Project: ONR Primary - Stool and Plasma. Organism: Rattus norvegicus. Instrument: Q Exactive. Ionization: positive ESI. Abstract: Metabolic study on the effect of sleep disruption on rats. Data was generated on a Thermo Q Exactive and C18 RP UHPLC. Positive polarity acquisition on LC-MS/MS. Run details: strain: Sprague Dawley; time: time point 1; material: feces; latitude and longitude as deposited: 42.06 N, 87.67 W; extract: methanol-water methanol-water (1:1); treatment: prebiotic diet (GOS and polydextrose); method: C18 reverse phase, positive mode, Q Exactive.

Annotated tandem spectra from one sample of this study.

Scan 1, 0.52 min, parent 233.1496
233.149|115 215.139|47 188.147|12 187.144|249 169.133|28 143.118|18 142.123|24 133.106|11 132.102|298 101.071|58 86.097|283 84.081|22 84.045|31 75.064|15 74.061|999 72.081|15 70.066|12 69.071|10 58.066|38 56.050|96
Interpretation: The ion is C10H21N2O4+. Class: Carboxylic acids and derivatives.
Annotated peaks: m/z 233.149 precursor; m/z 215.139 C10H19N2O3+; m/z 187.144 C9H19N2O2+; m/z 132.102 C6H14NO2+; m/z 101.071 C4H9N2O+; m/z 86.097 C5H12N+; m/z 74.061 C3H8NO+; m/z 56.050 C3H6N+

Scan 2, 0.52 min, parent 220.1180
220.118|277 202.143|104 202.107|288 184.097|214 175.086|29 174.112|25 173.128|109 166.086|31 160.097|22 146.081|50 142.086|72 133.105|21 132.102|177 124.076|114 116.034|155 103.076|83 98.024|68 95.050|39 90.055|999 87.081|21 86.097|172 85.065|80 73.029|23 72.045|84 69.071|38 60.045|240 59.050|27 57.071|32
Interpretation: Tentative: pantothenic acid (C9H17NO5, [M+H]+), CC(C)(CO)C(O)C(=O)NCCC(=O)O, or a close isomer.
Annotated peaks: m/z 220.118 precursor; m/z 202.107 C9H16NO4+; m/z 184.097 C9H14NO3+; m/z 174.112 C8H16NO3+; m/z 166.086 C9H12NO2+; m/z 160.097 C7H14NO3+; m/z 142.086 C7H12NO2+; m/z 124.076 C7H10NO+; m/z 116.034 C4H6NO3+; m/z 103.076 C5H11O2+; m/z 98.024 C4H4NO2+; m/z 95.050 C6H7O+; m/z 90.055 C3H8NO2+; m/z 87.081 C5H11O+; m/z 86.097 C5H12N+; m/z 85.065 C5H9O+; m/z 73.029 C3H5O2+; m/z 72.045 C3H6NO+; m/z 69.071 C5H9+; m/z 59.050 C3H7O+; m/z 57.071 C4H9+

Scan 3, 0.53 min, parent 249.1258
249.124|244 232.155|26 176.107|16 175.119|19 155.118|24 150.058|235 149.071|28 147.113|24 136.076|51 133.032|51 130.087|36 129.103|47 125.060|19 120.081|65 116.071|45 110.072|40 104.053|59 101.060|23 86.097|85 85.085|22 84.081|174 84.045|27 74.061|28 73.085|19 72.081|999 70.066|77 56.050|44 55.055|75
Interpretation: C10H20N2O3S, [M+H]+: CSCCC(NC(=O)C(N)C(C)C)C(=O)O or an isomer (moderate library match).
Annotated peaks: m/z 249.124 precursor; m/z 155.118 C8H15N2O+; m/z 150.058 C5H12NO2S+; m/z 133.032 C5H9O2S+; m/z 104.053 C4H10NS+; m/z 86.097 C5H12N+; m/z 84.081 C5H10N+; m/z 84.045 C4H6NO+; m/z 72.081 C4H10N+; m/z 70.066 C4H8N+; m/z 56.050 C3H6N+; m/z 55.055 C4H7+

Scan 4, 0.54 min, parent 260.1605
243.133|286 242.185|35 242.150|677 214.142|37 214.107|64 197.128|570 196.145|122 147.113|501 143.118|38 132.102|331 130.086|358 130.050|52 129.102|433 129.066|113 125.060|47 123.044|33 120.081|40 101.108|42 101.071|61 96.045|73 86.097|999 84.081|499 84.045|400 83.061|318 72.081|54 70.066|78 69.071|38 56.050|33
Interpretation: Likely formula C11H21N3O4 ([M+H]+, ion C11H22N3O4+).
Annotated peaks: m/z 243.133 C11H19N2O4+; m/z 242.150 C11H20N3O3+; m/z 214.107 C10H16NO4+; m/z 197.128 C10H17N2O2+; m/z 196.145 C10H18N3O+; m/z 147.113 C6H15N2O2+; m/z 132.102 C6H14NO2+; m/z 130.086 C6H12NO2+; m/z 130.050 C5H8NO3+; m/z 129.102 C6H13N2O+; m/z 129.066 C5H9N2O2+; m/z 125.060 C7H9O2+; m/z 120.081 C8H10N+; m/z 101.108 C5H13N2+; m/z 101.071 C4H9N2O+; m/z 96.045 C5H6NO+; m/z 86.097 C5H12N+; m/z 84.081 C5H10N+; m/z 84.045 C4H6NO+; m/z 83.061 C4H7N2+; m/z 72.081 C4H10N+; m/z 70.066 C4H8N+

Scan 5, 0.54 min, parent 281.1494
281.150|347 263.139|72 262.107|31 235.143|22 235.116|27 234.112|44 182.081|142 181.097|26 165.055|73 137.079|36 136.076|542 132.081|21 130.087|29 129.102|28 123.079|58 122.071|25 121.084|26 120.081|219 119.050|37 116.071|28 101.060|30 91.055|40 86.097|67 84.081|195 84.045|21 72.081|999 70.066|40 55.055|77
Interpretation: [M+H]+ of C14H20N2O4. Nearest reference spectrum Val-Tyr, CC(C)C(N)C(=O)NC(Cc1ccc(O)cc1)C(=O)O; the fit is partial, so an isomer is as likely.
Annotated peaks: m/z 281.150 precursor; m/z 182.081 C9H12NO3+; m/z 165.055 C9H9O3+; m/z 136.076 C8H10NO+; m/z 119.050 C8H7O+; m/z 91.055 C7H7+; m/z 72.081 C4H10N+; m/z 55.055 C4H7+

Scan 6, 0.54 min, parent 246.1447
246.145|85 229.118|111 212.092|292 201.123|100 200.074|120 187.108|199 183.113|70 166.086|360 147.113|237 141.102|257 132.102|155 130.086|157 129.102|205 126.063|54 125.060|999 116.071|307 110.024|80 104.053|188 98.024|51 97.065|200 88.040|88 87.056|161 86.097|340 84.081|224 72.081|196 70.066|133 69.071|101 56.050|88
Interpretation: Likely formula C10H19N3O4 ([M+H]+, ion C10H20N3O4+).
Annotated peaks: m/z 246.145 precursor; m/z 229.118 C10H17N2O4+; m/z 201.123 C9H17N2O3+; m/z 187.108 C8H15N2O3+; m/z 183.113 C9H15N2O2+; m/z 166.086 C9H12NO2+; m/z 147.113 C6H15N2O2+; m/z 141.102 C7H13N2O+; m/z 132.102 C6H14NO2+; m/z 130.086 C6H12NO2+; m/z 129.102 C6H13N2O+; m/z 125.060 C7H9O2+; m/z 116.071 C5H10NO2+; m/z 110.024 C5H4NO2+; m/z 98.024 C4H4NO2+; m/z 97.065 C6H9O+; m/z 88.040 C3H6NO2+; m/z 87.056 C3H7N2O+; m/z 86.097 C5H12N+; m/z 84.081 C5H10N+; m/z 72.081 C4H10N+; m/z 70.066 C4H8N+; m/z 69.071 C5H9+; m/z 56.050 C3H6N+

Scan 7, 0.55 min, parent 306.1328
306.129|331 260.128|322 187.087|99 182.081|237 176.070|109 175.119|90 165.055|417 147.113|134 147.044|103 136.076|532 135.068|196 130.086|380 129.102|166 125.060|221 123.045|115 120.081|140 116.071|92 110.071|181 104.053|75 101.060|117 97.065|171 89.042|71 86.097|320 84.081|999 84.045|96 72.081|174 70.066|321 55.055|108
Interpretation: Tentative composition C16H20NO5+.
Annotated peaks: m/z 260.128 C15H18NO3+; m/z 182.081 C9H12NO3+; m/z 165.055 C9H9O3+; m/z 147.044 C9H7O2+; m/z 136.076 C8H10NO+; m/z 135.068 C8H9NO+•; m/z 130.086 C6H12NO2+; m/z 125.060 C7H9O2+; m/z 123.045 C7H7O2+; m/z 120.081 C8H10N+; m/z 116.071 C5H10NO2+; m/z 101.060 C5H9O2+; m/z 97.065 C6H9O+; m/z 86.097 C5H12N+; m/z 84.081 C5H10N+; m/z 84.045 C4H6NO+; m/z 72.081 C4H10N+; m/z 70.066 C4H8N+; m/z 55.055 C4H7+

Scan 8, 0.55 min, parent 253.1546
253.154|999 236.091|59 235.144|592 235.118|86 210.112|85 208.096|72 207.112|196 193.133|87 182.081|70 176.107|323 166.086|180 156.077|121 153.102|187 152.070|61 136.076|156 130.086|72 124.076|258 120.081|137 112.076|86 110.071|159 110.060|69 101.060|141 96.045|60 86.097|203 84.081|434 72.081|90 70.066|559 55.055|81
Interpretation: Tentative composition C13H21N2O3+.
Annotated peaks: m/z 253.154 precursor; m/z 235.144 C13H19N2O2+; m/z 210.112 C11H16NO3+; m/z 208.096 C11H14NO3+; m/z 207.112 C11H15N2O2+; m/z 193.133 C11H17N2O+; m/z 182.081 C9H12NO3+; m/z 176.107 C11H14NO+; m/z 166.086 C9H12NO2+; m/z 153.102 C8H13N2O+; m/z 152.070 C8H10NO2+; m/z 136.076 C8H10NO+; m/z 130.086 C6H12NO2+; m/z 124.076 C7H10NO+; m/z 120.081 C8H10N+; m/z 112.076 C6H10NO+; m/z 110.060 C6H8NO+; m/z 101.060 C5H9O2+; m/z 96.045 C5H6NO+; m/z 86.097 C5H12N+; m/z 84.081 C5H10N+; m/z 72.081 C4H10N+; m/z 70.066 C4H8N+; m/z 55.055 C4H7+
Structure candidates for C13H20N2O3 [M+H]+, most likely first: 0.19 NCCCCNC(Cc1ccc(O)cc1)C(=O)O; 0.81 none of these

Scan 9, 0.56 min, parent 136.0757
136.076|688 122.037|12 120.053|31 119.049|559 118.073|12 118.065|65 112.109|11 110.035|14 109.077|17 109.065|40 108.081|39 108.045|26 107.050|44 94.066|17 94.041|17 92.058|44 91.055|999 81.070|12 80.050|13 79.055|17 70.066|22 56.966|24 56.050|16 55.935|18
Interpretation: The ion is C8H10NO+. May be an in-source fragment of 5.
Annotated peaks: m/z 136.076 precursor; m/z 119.049 C8H7O+; m/z 118.065 C8H8N+; m/z 109.065 C7H9O+; m/z 107.050 C7H7O+; m/z 91.055 C7H7+

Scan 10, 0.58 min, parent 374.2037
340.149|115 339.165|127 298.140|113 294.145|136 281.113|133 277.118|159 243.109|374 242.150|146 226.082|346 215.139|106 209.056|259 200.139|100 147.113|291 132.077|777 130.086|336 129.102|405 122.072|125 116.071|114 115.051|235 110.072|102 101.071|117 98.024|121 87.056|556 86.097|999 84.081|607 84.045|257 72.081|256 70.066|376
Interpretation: Likely formula C15H27N5O6 ([M+H]+, ion C15H28N5O6+).
Annotated peaks: m/z 339.165 C15H23N4O5+; m/z 298.140 C13H20N3O5+; m/z 294.145 C14H20N3O4+; m/z 281.113 C13H17N2O5+; m/z 277.118 C14H17N2O4+; m/z 243.109 C9H15N4O4+; m/z 242.150 C11H20N3O3+; m/z 226.082 C9H12N3O4+; m/z 215.139 C10H19N2O3+; m/z 200.139 C9H18N3O2+; m/z 147.113 C6H15N2O2+; m/z 132.077 C4H10N3O2+; m/z 130.086 C6H12NO2+; m/z 129.102 C6H13N2O+; m/z 122.072 C6H8N3+; m/z 116.071 C5H10NO2+; m/z 115.051 C4H7N2O2+; m/z 110.072 C5H8N3+; m/z 101.071 C4H9N2O+; m/z 98.024 C4H4NO2+; m/z 87.056 C3H7N2O+; m/z 86.097 C5H12N+; m/z 84.081 C5H10N+; m/z 84.045 C4H6NO+; m/z 72.081 C4H10N+; m/z 70.066 C4H8N+
Structure candidates for C15H27N5O6 [M+H]+, most likely first: 0.09 Asn-Gln-Ile, CCC(C)C(NC(=O)C(CCC(N)=O)NC(=O)C(N)CC(N)=O)C(=O)O; 0.07 Asn-Gln-Leu, CC(C)CC(NC(=O)C(CCC(N)=O)NC(=O)C(N)CC(N)=O)C(=O)O; 0.84 none of these

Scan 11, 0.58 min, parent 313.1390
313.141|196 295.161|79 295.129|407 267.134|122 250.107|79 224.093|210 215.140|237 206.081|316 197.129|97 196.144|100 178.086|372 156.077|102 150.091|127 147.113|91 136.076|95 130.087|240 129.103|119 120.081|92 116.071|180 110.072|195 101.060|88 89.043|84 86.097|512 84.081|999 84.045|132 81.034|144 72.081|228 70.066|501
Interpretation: Tentative composition C14H21N2O6+.
Annotated peaks: m/z 313.141 precursor; m/z 295.129 C14H19N2O5+; m/z 267.134 C13H19N2O4+; m/z 250.107 C13H16NO4+; m/z 224.093 C11H14NO4+; m/z 215.140 C10H19N2O3+; m/z 206.081 C11H12NO3+; m/z 197.129 C10H17N2O2+; m/z 178.086 C10H12NO2+; m/z 150.091 C9H12NO+; m/z 147.113 C6H15N2O2+; m/z 136.076 C8H10NO+; m/z 130.087 C6H12NO2+; m/z 129.103 C6H13N2O+; m/z 120.081 C8H10N+; m/z 116.071 C5H10NO2+; m/z 101.060 C5H9O2+; m/z 86.097 C5H12N+; m/z 84.081 C5H10N+; m/z 84.045 C4H6NO+; m/z 81.034 C5H5O+; m/z 72.081 C4H10N+; m/z 70.066 C4H8N+

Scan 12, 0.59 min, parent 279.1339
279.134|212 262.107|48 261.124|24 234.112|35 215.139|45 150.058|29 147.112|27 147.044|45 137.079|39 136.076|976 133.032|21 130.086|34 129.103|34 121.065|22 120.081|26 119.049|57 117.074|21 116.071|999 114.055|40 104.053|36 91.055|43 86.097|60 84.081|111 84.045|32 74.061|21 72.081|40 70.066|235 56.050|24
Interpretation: C14H18N2O4, seen as [M+H]+. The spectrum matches tyrosyl-proline, NC(Cc1ccc(O)cc1)C(=O)N1CCCC1C(=O)O (MSI level 2).
Annotated peaks: m/z 279.134 precursor; m/z 262.107 C14H16NO4+; m/z 234.112 C13H16NO3+; m/z 147.044 C9H7O2+; m/z 136.076 C8H10NO+ tyrosine immonium; m/z 121.065 C8H9O+; m/z 120.081 C8H10N+ phenylalanine immonium; m/z 119.049 C8H7O+; m/z 116.071 C5H10NO2+ from *N1CCCC1C(=O)O; m/z 114.055 C5H8NO2+ from *N1CCCC1C(=O)O; m/z 91.055 C7H7+ benzyl/tropylium; m/z 86.097 C5H12N+; m/z 84.081 C5H10N+; m/z 84.045 C4H6NO+; m/z 72.081 C4H10N+; m/z 70.066 C4H8N+ pyrrolinium (proline/pyrrolidine immonium)

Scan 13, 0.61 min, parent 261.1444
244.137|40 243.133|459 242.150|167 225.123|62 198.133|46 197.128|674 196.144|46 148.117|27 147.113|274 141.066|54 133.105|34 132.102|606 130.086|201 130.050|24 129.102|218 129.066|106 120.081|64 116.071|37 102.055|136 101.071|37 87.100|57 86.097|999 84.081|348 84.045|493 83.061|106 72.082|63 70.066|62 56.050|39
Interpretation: Likely formula C11H20N2O5 ([M+H]+, ion C11H21N2O5+). Class: Carboxylic acids and derivatives.
Annotated peaks: m/z 243.133 C11H19N2O4+; m/z 225.123 C11H17N2O3+; m/z 197.128 C10H17N2O2+; m/z 147.113 C6H15N2O2+; m/z 141.066 C6H9N2O2+; m/z 132.102 C6H14NO2+; m/z 130.086 C6H12NO2+; m/z 129.102 C6H13N2O+; m/z 129.066 C5H9N2O2+; m/z 120.081 C8H10N+; m/z 102.055 C4H8NO2+; m/z 86.097 C5H12N+; m/z 84.081 C5H10N+; m/z 84.045 C4H6NO+; m/z 83.061 C4H7N2+; m/z 72.082 C4H10N+; m/z 70.066 C4H8N+
Structure candidates for C11H20N2O5 [M+H]+, most likely first: 0.19 Glu-Leu, CC(C)CC(NC(=O)C(N)CCC(=O)O)C(=O)O; 0.10 glutamylisoleucine, CCC(C)C(NC(=O)C(N)CCC(=O)O)C(=O)O; 0.71 none of these

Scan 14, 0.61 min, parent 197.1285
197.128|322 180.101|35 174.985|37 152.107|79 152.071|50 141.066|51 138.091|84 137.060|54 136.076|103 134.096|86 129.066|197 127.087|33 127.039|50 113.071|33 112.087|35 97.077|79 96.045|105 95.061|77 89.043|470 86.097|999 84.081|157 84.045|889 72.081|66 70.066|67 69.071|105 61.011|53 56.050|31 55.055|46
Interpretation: The ion is C10H17N2O2+. Class: Carboxylic acids and derivatives.
Annotated peaks: m/z 197.128 precursor; m/z 152.107 C9H14NO+; m/z 152.071 C8H10NO2+; m/z 141.066 C6H9N2O2+; m/z 138.091 C8H12NO+; m/z 137.060 C8H9O2+; m/z 136.076 C8H10NO+; m/z 134.096 C9H12N+; m/z 129.066 C5H9N2O2+; m/z 97.077 C5H9N2+; m/z 96.045 C5H6NO+; m/z 95.061 C5H7N2+; m/z 86.097 C5H12N+; m/z 84.081 C5H10N+; m/z 84.045 C4H6NO+; m/z 72.081 C4H10N+; m/z 70.066 C4H8N+; m/z 69.071 C5H9+; m/z 55.055 C4H7+
Structure candidates, most likely first: 0.30 Fasoracetam, O=C1CCC(C(=O)N2CCCCC2)N1 as [M+H]+; 0.03 4-amino-5-(cyclopentylamino)-5-oxopentanoic acid, NC(CCC(=O)O)C(=O)NC1CCCC1 as [M+H-H2O]+; 0.67 none of these

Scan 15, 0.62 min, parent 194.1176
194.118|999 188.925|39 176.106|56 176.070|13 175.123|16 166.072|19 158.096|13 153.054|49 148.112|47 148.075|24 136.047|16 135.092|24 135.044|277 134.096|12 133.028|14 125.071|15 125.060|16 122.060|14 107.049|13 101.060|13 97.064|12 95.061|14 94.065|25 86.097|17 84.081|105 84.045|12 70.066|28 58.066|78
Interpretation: Likely formula C11H15NO2 ([M+H]+, ion C11H16NO2+).
Annotated peaks: m/z 194.118 precursor; m/z 176.106 C11H14NO+; m/z 158.096 C11H12N+; m/z 148.112 C10H14N+; m/z 148.075 C9H10NO+; m/z 135.044 C8H7O2+; m/z 134.096 C9H12N+; m/z 125.060 C7H9O2+; m/z 122.060 C7H8NO+; m/z 107.049 C7H7O+; m/z 101.060 C5H9O2+; m/z 97.064 C6H9O+; m/z 94.065 C6H8N+; m/z 86.097 C5H12N+; m/z 84.081 C5H10N+; m/z 84.045 C4H6NO+; m/z 70.066 C4H8N+; m/z 58.066 C3H8N+

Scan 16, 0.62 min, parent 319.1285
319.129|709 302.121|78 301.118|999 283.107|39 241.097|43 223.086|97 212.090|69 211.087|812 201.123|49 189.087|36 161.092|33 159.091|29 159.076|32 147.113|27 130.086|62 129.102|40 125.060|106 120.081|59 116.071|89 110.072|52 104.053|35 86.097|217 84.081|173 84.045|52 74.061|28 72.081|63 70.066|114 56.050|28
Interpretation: Likely formula C16H18N2O5 ([M+H]+, ion C16H19N2O5+).
Annotated peaks: m/z 319.129 precursor; m/z 301.118 C16H17N2O4+; m/z 241.097 C14H13N2O2+; m/z 223.086 C14H11N2O+; m/z 211.087 C13H11N2O+; m/z 130.086 C6H12NO2+; m/z 125.060 C7H9O2+; m/z 120.081 C8H10N+; m/z 116.071 C5H10NO2+; m/z 86.097 C5H12N+; m/z 84.081 C5H10N+; m/z 84.045 C4H6NO+; m/z 72.081 C4H10N+; m/z 70.066 C4H8N+
Structure candidates for C16H18N2O5 [M+H]+, most likely first: 0.11 1-(9H-pyrido[3,4-b]indol-1-yl)pentane-1,2,3,4,5-pentol, OCC(O)C(O)C(O)C(O)c1nccc2c1[nH]c1ccccc12 (in silico); 0.06 OCc1cc2c([nH]c3ccccc32)c(C(O)C(O)C(O)CO)n1; 0.04 1-(1H-perimidin-2-yl)pentane-1,2,3,4,5-pentol, OCC(O)C(O)C(O)C(O)C1=Nc2cccc3cccc(c23)N1; 0.79 none of these

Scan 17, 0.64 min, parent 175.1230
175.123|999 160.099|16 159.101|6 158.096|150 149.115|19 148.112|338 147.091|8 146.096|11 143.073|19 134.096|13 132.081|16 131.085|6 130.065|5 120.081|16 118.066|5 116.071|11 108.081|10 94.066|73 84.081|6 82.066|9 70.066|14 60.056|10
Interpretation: The ion is C11H15N2+. Possibly formed in the source.
Annotated peaks: m/z 175.123 precursor; m/z 158.096 C11H12N+; m/z 148.112 C10H14N+; m/z 132.081 C9H10N+; m/z 120.081 C8H10N+; m/z 94.066 C6H8N+; m/z 70.066 C4H8N+

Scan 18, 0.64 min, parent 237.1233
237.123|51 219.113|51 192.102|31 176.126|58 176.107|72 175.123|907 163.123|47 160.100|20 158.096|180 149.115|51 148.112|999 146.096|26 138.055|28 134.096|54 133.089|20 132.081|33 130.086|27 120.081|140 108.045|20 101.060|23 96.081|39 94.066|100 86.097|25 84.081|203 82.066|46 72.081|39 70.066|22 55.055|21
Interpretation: The ion is C12H17N2O3+.
Annotated peaks: m/z 237.123 precursor; m/z 219.113 C12H15N2O2+; m/z 176.107 C11H14NO+; m/z 175.123 C11H15N2+; m/z 163.123 C10H15N2+; m/z 158.096 C11H12N+; m/z 148.112 C10H14N+; m/z 134.096 C9H12N+; m/z 120.081 C8H10N+; m/z 94.066 C6H8N+; m/z 84.081 C5H10N+; m/z 82.066 C5H8N+
Structure candidates for C12H18N2O4 [M+H-H2O]+, most likely first: 0.25 pyrraline, NC(CCCCn1c(C=O)ccc1CO)C(=O)O; 0.75 none of these

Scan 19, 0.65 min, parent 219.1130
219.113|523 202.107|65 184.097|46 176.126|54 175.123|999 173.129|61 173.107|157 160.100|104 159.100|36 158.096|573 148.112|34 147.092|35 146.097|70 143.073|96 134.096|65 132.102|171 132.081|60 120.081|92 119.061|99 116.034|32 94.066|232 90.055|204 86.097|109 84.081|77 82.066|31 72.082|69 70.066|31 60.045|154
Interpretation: Likely formula C12H14N2O2 ([M+H]+, ion C12H15N2O2+).
Annotated peaks: m/z 219.113 precursor; m/z 175.123 C11H15N2+; m/z 173.107 C11H13N2+; m/z 158.096 C11H12N+; m/z 146.097 C10H12N+; m/z 134.096 C9H12N+; m/z 132.081 C9H10N+; m/z 120.081 C8H10N+; m/z 119.061 C7H7N2+; m/z 94.066 C6H8N+; m/z 90.055 C3H8NO2+; m/z 84.081 C5H10N+; m/z 72.082 C4H10N+; m/z 60.045 C2H6NO+

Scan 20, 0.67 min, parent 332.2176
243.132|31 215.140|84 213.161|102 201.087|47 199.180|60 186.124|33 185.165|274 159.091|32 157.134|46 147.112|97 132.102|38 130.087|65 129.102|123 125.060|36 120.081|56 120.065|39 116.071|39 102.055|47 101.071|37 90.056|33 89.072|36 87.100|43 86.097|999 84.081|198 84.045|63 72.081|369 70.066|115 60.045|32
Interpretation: Likely formula C15H29N3O5 ([M+H]+, ion C15H30N3O5+).
Annotated peaks: m/z 215.140 C10H19N2O3+; m/z 213.161 C11H21N2O2+; m/z 201.087 C8H13N2O4+; m/z 199.180 C11H23N2O+; m/z 185.165 C10H21N2O+; m/z 157.134 C8H17N2O+; m/z 147.112 C6H15N2O2+; m/z 130.087 C6H12NO2+; m/z 129.102 C6H13N2O+; m/z 120.081 C8H10N+; m/z 102.055 C4H8NO2+; m/z 86.097 C5H12N+; m/z 84.081 C5H10N+; m/z 84.045 C4H6NO+; m/z 72.081 C4H10N+; m/z 70.066 C4H8N+
Structure candidates for C15H29N3O5 [M+H]+, most likely first: 0.09 Leu-Val-Thr, CC(C)CC(N)C(=O)NC(C(=O)NC(C(=O)O)C(C)O)C(C)C; 0.03 Ile-Val-Thr, CCC(C)C(N)C(=O)NC(C(=O)NC(C(=O)O)C(C)O)C(C)C; 0.88 none of these

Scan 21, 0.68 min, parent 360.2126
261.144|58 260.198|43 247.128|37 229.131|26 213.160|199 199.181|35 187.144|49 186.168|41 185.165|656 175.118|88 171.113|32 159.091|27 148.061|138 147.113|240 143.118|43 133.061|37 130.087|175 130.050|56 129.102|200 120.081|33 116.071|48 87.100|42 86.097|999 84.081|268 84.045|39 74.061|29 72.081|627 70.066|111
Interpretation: Likely formula C16H29N3O6 ([M+H]+, ion C16H30N3O6+).
Annotated peaks: m/z 261.144 C11H21N2O5+; m/z 260.198 C12H26N3O3+; m/z 213.160 C11H21N2O2+; m/z 187.144 C9H19N2O2+; m/z 185.165 C10H21N2O+; m/z 148.061 C5H10NO4+; m/z 147.113 C6H15N2O2+; m/z 143.118 C7H15N2O+; m/z 130.087 C6H12NO2+; m/z 130.050 C5H8NO3+; m/z 129.102 C6H13N2O+; m/z 116.071 C5H10NO2+; m/z 86.097 C5H12N+; m/z 84.081 C5H10N+; m/z 72.081 C4H10N+; m/z 70.066 C4H8N+
Structure candidates for C16H29N3O6 [M+H]+, most likely first: 0.08 Leu-Val-Glu, CC(C)CC(N)C(=O)NC(C(=O)NC(CCC(=O)O)C(=O)O)C(C)C; 0.06 Val-Leu-Glu, CC(C)CC(NC(=O)C(N)C(C)C)C(=O)NC(CCC(=O)O)C(=O)O; 0.86 none of these

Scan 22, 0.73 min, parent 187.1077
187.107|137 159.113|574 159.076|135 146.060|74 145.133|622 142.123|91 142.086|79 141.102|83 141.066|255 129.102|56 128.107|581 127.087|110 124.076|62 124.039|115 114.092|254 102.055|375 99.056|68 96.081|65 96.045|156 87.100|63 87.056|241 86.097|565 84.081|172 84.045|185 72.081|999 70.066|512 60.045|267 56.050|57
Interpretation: The ion is C8H15N2O3+. Class: Carboxylic acids and derivatives.
Annotated peaks: m/z 187.107 precursor; m/z 159.113 C7H15N2O2+; m/z 159.076 C6H11N2O3+; m/z 142.086 C7H12NO2+; m/z 141.102 C7H13N2O+; m/z 141.066 C6H9N2O2+; m/z 129.102 C6H13N2O+; m/z 128.107 C7H14NO+; m/z 127.087 C6H11N2O+; m/z 124.076 C7H10NO+; m/z 124.039 C6H6NO2+; m/z 114.092 C6H12NO+; m/z 102.055 C4H8NO2+; m/z 99.056 C4H7N2O+; m/z 96.081 C6H10N+; m/z 96.045 C5H6NO+; m/z 87.056 C3H7N2O+; m/z 86.097 C5H12N+; m/z 84.081 C5H10N+; m/z 84.045 C4H6NO+; m/z 72.081 C4H10N+; m/z 70.066 C4H8N+; m/z 60.045 C2H6NO+; m/z 56.050 C3H6N+
